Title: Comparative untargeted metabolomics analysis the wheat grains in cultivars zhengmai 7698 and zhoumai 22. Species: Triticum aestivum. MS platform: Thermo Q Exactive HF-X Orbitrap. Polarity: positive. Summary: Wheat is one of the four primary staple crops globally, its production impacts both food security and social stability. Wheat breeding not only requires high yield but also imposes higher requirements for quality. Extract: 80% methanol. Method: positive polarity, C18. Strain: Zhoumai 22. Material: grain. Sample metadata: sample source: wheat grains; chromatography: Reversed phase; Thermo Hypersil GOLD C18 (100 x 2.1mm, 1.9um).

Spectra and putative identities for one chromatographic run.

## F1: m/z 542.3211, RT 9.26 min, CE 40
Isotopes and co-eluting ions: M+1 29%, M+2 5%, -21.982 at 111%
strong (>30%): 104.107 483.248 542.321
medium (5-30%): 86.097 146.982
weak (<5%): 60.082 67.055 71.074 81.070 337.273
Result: Assigned ions: 483.248 C23H41NaO7P+, 146.982 C2H5NaO4P+, 104.107 C5H14NO+, 86.097 C5H12N+. Ion formula C26H50NNaO7P+; adduct and structure open.

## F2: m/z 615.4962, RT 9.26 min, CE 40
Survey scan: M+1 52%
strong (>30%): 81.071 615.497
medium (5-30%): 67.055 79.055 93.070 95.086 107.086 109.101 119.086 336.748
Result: Assigned ions: 119.086 C9H11+, 107.086 C8H11+, 95.086 C7H11+, 93.070 C7H9+, 81.071 C6H9+, 67.055 C5H7+. Likely formula C39H66O5 ([M+H]+, ion C39H67O5+).

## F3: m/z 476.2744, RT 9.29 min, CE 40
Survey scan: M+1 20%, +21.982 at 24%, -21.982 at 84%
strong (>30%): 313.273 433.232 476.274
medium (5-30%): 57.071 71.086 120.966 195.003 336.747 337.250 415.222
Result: Peaks explained: 433.232 C19H39NaO7P+, 415.222 C19H37NaO6P+, 313.273 C19H37O3+. LPE 16:0, C21H44NO7P, [M+Na]+ (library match).

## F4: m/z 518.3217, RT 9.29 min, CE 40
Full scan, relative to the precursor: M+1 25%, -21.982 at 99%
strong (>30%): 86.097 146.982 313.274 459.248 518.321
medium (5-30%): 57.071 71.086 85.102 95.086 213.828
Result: Fragments: 459.248 C21H41NaO7P+, 313.274 C19H37O3+, 146.982 C2H5NaO4P+, 86.097 C5H12N+. Ion formula C24H50NNaO7P+; adduct and structure open. Class: Glycerophospholipids.

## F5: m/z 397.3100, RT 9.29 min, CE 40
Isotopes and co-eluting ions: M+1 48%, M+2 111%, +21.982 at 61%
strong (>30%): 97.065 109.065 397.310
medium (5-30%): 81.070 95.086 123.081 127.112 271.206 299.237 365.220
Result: Likely formula C27H40O2 ([M+H]+, ion C27H41O2+).
Ranked candidates for C27H40O2 [M+H]+: CC(C)C(=O)C=CC(C)C1CCC2C3CCC4=CC(=O)CCC4(C)C3CCC12C (in silico): 0.10; C=CC(C)CC(=O)C(C)C1CCC2C3CCC4=CC(=O)CCC4(C)C3CCC12C: 0.05; C=C1CCC(O)CC1=CC=C1CCCC2(C)C1CCC2C(C)C=CC(=O)C(C)C: 0.05; something else: 0.80

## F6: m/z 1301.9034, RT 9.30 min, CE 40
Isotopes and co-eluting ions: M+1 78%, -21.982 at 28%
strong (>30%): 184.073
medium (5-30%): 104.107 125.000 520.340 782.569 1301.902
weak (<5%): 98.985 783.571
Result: No annotation.

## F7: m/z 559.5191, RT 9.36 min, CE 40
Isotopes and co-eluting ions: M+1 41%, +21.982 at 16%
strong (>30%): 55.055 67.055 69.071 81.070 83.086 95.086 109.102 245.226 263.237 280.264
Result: Ion formula C36H67N2O2+; adduct and structure open. Class: Fatty Acyls.

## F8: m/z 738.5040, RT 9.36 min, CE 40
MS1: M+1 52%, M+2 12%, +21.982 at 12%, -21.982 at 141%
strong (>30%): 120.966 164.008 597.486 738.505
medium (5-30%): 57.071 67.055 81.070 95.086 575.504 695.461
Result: Peaks explained: 695.461 C37H69NaO8P+, 164.008 C2H8NNaO4P+, 95.086 C7H11+, 81.070 C6H9+, 67.055 C5H7+, 57.071 C4H9+. Likely formula C39H74NO8P ([M+Na]+, ion C39H74NNaO8P+). Class: Glycerophospholipids.

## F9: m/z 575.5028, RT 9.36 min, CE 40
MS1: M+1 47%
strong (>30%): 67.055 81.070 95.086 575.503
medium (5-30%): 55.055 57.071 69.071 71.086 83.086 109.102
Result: Assigned ions: 95.086 C7H11+, 81.070 C6H9+, 67.055 C5H7+, 57.071 C4H9+. Ion formula C37H67O4+; adduct and structure open. Class: Glycerolipids.

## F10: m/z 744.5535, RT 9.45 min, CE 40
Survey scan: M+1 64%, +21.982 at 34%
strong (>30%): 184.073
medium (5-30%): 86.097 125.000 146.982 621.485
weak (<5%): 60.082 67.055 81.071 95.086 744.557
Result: Main product ions: 184.073 C5H15NO4P+, 86.097 C5H12N+. Likely formula C41H78NO8P ([M+H]+, ion C41H79NO8P+). Class: Glycerophospholipids.

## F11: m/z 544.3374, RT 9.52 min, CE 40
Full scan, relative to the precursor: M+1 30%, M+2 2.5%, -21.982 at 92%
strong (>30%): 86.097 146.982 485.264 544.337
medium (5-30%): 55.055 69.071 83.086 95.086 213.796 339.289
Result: Main product ions: 485.264 C23H43NaO7P+, 146.982 C2H5NaO4P+, 86.097 C5H12N+. Ion formula C26H52NNaO7P+; adduct and structure open. Class: Glycerophospholipids.

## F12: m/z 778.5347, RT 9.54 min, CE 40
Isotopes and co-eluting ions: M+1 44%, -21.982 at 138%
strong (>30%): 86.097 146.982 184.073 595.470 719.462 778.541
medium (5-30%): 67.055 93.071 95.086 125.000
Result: Assigned ions: 719.462 C39H69NaO8P+, 146.982 C2H5NaO4P+, 86.097 C5H12N+, 67.055 C5H7+. Ion formula C42H78NNaO8P+; adduct and structure open. Class: Glycerophospholipids.

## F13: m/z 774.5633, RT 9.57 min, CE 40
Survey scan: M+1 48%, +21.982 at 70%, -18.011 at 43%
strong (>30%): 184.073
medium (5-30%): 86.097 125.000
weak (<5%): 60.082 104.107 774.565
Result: Peaks explained: 184.073 C5H15NO4P+, 125.000 C2H6O4P+, 86.097 C5H12N+, 60.082 C3H10N+. Ion formula C42H81NO9P+; adduct and structure open. Class: Glycerophospholipids.

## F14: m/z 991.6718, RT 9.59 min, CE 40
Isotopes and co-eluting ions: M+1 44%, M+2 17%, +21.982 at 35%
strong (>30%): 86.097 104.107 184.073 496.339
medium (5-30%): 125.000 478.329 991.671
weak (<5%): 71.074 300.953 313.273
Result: Fragment formulas: 184.073 C5H15NO4P+, 104.107 C5H14NO+, 86.097 C5H12N+. Ion formula C48H101N2O14P2+; adduct and structure open. Class: Glycerophospholipids.

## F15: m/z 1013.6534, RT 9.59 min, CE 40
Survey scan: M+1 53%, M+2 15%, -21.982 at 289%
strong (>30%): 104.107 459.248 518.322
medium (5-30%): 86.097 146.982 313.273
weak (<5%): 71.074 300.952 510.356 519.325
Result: Ion formula C48H100N2NaO14P2+; adduct and structure open. Class: Glycerophospholipids.

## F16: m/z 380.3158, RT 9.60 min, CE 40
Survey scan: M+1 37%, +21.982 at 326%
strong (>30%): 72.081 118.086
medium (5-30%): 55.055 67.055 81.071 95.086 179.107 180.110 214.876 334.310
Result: Peaks explained: 118.086 C5H12NO2+, 95.086 C7H11+, 81.071 C6H9+, 72.081 C4H10N+. Likely formula C23H41NO3 ([M+H]+, ion C23H42NO3+). Class: Carboxylic acids and derivatives.

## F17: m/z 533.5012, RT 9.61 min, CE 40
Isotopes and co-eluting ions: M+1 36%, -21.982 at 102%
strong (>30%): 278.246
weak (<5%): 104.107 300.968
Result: Ion formula C32H66N2NaO2+; adduct and structure open. This ion alone may not settle the call.

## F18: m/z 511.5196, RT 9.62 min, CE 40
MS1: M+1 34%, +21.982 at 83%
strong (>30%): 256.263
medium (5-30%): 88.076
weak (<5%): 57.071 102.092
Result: Main product ions: 256.263 C16H34NO+, 88.076 C4H10NO+. Ion formula C32H67N2O2+; adduct and structure open. Class: Fatty Acyls.

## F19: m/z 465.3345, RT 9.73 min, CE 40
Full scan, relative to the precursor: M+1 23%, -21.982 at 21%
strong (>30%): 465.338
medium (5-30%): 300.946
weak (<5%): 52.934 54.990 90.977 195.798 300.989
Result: No confident match or formula.

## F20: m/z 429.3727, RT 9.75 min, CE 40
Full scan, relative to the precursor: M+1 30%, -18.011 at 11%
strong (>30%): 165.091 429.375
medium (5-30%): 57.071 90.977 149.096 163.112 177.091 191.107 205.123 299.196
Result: Fragment formulas: 177.091 C11H13O2+, 165.091 C10H13O2+, 163.112 C11H15O+. Ion formula C29H49O2+; adduct and structure open.

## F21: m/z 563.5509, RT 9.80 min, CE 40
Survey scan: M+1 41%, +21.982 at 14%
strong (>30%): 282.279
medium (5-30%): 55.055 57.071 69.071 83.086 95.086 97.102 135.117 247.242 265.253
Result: Fragment formulas: 282.279 C18H36NO+, 69.071 C5H9+. Ion formula C36H71N2O2+; adduct and structure open. Class: Fatty Acyls.

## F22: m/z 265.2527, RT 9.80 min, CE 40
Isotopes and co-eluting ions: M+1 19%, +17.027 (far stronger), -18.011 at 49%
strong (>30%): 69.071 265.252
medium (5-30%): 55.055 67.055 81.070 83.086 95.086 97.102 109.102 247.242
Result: Assigned ions: 83.086 C6H11+, 69.071 C5H9+. Ion formula C18H33O+; adduct and structure open. Class: Fatty Acyls.

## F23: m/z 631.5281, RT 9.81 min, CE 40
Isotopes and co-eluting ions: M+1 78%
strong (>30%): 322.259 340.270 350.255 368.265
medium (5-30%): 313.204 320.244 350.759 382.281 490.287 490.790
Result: Unassigned.

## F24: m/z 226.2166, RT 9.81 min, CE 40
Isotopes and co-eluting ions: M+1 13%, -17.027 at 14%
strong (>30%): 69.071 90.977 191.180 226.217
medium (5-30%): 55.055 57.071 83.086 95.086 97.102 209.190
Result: Fragments: 191.180 C14H23+, 69.071 C5H9+. Ion formula C14H28NO+; adduct and structure open. Class: Fatty Acyls.

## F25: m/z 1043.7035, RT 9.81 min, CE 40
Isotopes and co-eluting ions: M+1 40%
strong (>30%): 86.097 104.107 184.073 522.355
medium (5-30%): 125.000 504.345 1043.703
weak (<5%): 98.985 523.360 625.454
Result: Fragments: 184.073 C5H15NO4P+, 125.000 C2H6O4P+, 104.107 C5H14NO+, 86.097 C5H12N+. Ion formula C52H105N2O14P2+; adduct and structure open. Class: Glycerophospholipids.

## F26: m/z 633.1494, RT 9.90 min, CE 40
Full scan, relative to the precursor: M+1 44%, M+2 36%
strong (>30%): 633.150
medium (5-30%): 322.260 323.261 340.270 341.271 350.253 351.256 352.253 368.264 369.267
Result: No confident match or formula.

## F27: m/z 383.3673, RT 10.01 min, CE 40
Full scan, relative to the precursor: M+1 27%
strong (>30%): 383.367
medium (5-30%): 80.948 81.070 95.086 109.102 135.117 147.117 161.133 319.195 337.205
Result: Assigned ions: 161.133 C12H17+, 147.117 C11H15+, 135.117 C10H15+, 109.102 C8H13+, 95.086 C7H11+, 81.070 C6H9+. Ion formula C28H47+; adduct and structure open. Class: Steroids and steroid derivatives.
Ranked candidates: Campesterol, CC(C)C(C)CCC(C)C1CCC2C3CC=C4CC(O)CCC4(C)C3CCC12C as [M+H-H2O]+: 0.26; 6alpha-hydroxycampestanol, CC(C)C(C)CCC(C)C1CCC2C3CC(O)C4CC(O)CCC4(C)C3CCC12C as [M+H-2H2O]+: 0.04; something else: 0.70

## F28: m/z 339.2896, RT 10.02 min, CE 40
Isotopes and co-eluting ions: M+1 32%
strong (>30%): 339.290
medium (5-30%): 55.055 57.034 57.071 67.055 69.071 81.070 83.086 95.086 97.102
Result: Fragment formulas: 95.086 C7H11+, 83.086 C6H11+, 69.071 C5H9+, 55.055 C4H7+. Ion formula C21H39O3+; adduct and structure open. Class: Glycerolipids. Possibly formed in the source.

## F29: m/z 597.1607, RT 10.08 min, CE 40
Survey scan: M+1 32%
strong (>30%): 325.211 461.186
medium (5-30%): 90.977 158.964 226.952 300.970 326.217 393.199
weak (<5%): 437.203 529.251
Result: No confident match or formula.

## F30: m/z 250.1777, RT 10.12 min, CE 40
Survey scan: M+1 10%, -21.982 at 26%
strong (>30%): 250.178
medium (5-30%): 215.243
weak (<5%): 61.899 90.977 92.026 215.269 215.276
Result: No confident match or formula.
